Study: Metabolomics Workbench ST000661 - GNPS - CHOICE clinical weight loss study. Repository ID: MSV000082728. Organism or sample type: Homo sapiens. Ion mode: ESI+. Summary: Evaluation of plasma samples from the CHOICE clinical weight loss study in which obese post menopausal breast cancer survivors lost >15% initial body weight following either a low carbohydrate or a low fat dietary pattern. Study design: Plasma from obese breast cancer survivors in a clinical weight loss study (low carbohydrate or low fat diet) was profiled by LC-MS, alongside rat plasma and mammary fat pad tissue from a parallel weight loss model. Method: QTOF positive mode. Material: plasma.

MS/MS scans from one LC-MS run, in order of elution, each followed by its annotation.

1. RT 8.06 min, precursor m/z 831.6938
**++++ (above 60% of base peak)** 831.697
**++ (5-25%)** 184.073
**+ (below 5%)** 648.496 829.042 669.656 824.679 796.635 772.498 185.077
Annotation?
Ion C47H96N2O7P+, likely [M+H]+ of C47H95N2O7P; structure open.
Peak formulas, by exact mass: 184.073 C5H15NO4P+ | 648.496 C35H71NO7P+ | 669.656 C46H85O2+ | 831.697 precursor

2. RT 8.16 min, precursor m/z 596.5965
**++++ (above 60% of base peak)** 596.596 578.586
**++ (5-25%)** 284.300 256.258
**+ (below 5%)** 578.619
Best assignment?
Composition C38H78NO3+; not identified further. Another ion of the same compound would help confirm this.
Peak formulas, by exact mass: 578.586 C38H76NO2+ (H2O lost) | 596.596 precursor

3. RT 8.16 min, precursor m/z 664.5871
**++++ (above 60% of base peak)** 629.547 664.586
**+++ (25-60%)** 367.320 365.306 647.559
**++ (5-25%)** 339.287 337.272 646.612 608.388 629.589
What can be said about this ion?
Level 3: DG 38:3 | C41H74O5 | [M+NH4]+. Only the total of carbons and double bonds is known.
Peak formulas, by exact mass: 365.306 C23H41O3+ | 367.320 C23H43O3+ | 647.559 C41H75O5+ (NH3 lost) | 664.586 precursor

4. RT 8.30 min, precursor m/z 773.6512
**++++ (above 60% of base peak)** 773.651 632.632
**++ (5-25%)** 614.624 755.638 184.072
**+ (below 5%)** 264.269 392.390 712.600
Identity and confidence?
Composition C44H90N2O6P+; not identified further. Class: Organic phosphoric acids and derivatives.
Peak formulas, by exact mass: 264.269 C18H34N+ | 392.390 C26H50NO+ | 614.624 C42H80NO+ | 632.632 C42H82NO2+ | 712.600 C42H83NO5P+ (C2H7NO lost) | 773.651 precursor

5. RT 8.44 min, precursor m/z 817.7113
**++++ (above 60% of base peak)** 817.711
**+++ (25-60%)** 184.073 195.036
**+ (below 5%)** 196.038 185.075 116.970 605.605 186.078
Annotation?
Fragments are those of a sphingomyelin. Mass fits SM 42:0;O2, C47H97N2O6P, as [M+H]+.
Peak formulas, by exact mass: 184.073 C5H15NO4P+ | 605.605 C44H77+ | 817.711 precursor

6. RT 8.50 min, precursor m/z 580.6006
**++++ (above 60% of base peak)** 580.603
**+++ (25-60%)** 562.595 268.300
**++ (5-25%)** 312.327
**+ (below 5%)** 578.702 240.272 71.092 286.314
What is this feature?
Ion C38H78NO2+, likely [M+H]+ of C38H77NO2; structure open.
Candidates for C38H77NO2 [M+H]+, with the chance of each: 29% N-[(2S,3R)-3-hydroxyoctadecan-2-yl]icosanamide, CCCCCCCCCCCCCCCCCCCC(=O)NC(C)C(O)CCCCCCCCCCCCCCC | 10% N-(1-hydroxyoctadecan-2-yl)icosanamide, CCCCCCCCCCCCCCCCCCCC(=O)NC(CO)CCCCCCCCCCCCCCCC | 61% not listed
Peak formulas, by exact mass: 268.300 C18H38N+ | 312.327 C20H42NO+ | 562.595 C38H76NO+ (H2O lost) | 580.603 precursor

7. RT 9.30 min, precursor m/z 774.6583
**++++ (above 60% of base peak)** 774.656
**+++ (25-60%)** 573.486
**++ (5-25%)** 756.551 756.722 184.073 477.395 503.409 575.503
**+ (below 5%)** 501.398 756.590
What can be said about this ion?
Lipid: TG 45:4 (C48H84O6, [M+NH4]+). Only the total of carbons and double bonds is known.
Peak formulas, by exact mass: 477.395 C30H53O4+ | 503.409 C32H55O4+ | 573.486 C37H65O4+ | 575.503 C37H67O4+ | 774.656 precursor

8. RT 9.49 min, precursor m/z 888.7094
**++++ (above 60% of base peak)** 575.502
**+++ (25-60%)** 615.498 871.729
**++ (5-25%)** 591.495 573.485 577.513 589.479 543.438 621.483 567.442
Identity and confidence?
Ion formula probably C57H94NO6+.
Peak formulas, by exact mass: 567.442 C37H59O4+ | 575.502 C37H67O4+ | 615.498 C39H67O5+

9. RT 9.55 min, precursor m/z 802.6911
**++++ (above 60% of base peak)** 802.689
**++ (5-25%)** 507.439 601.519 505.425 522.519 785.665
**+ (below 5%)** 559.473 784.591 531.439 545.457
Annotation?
triacylglycerol; TG 47:4; C50H88O6; [M+NH4]+. Only the total of carbons and double bonds is known.
Peak formulas, by exact mass: 505.425 C32H57O4+ | 507.439 C32H59O4+ | 522.519 C38H66+• | 545.457 C35H61O4+ | 559.473 C36H63O4+ | 601.519 C39H69O4+ | 785.665 C50H89O6+ (NH3 lost) | 802.689 precursor

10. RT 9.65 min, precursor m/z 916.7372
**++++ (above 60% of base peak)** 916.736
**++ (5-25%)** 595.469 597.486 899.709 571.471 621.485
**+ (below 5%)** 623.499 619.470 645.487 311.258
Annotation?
triacylglycerol; TG 56:10; C59H94O6; [M+NH4]+. Only the total of carbons and double bonds is known.
Peak formulas, by exact mass: 311.258 C19H35O3+ | 571.471 C37H63O4+ | 645.487 C43H65O4+ | 916.736 precursor

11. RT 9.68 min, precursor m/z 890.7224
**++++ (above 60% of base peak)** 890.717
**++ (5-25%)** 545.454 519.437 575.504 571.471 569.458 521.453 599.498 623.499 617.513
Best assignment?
triacylglycerol; TG 54:9; C57H92O6; [M+NH4]+. Only the total of carbons and double bonds is known.
Peak formulas, by exact mass: 569.458 C37H61O4+ | 571.471 C37H63O4+ | 575.504 C37H67O4+ | 617.513 C39H69O5+ | 890.717 precursor

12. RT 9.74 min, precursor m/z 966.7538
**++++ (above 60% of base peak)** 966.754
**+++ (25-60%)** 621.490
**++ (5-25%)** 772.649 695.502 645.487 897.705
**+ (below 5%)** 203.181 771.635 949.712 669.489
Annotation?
Composition C63H100NO6+; not identified further. Class: Glycerolipids.
Peak formulas, by exact mass: 621.490 C41H65O4+ | 645.487 C43H65O4+ | 669.489 C45H65O4+ | 695.502 C47H67O4+ | 772.649 C48H86NO6+ | 897.705 C62H91NO3+• | 966.754 precursor
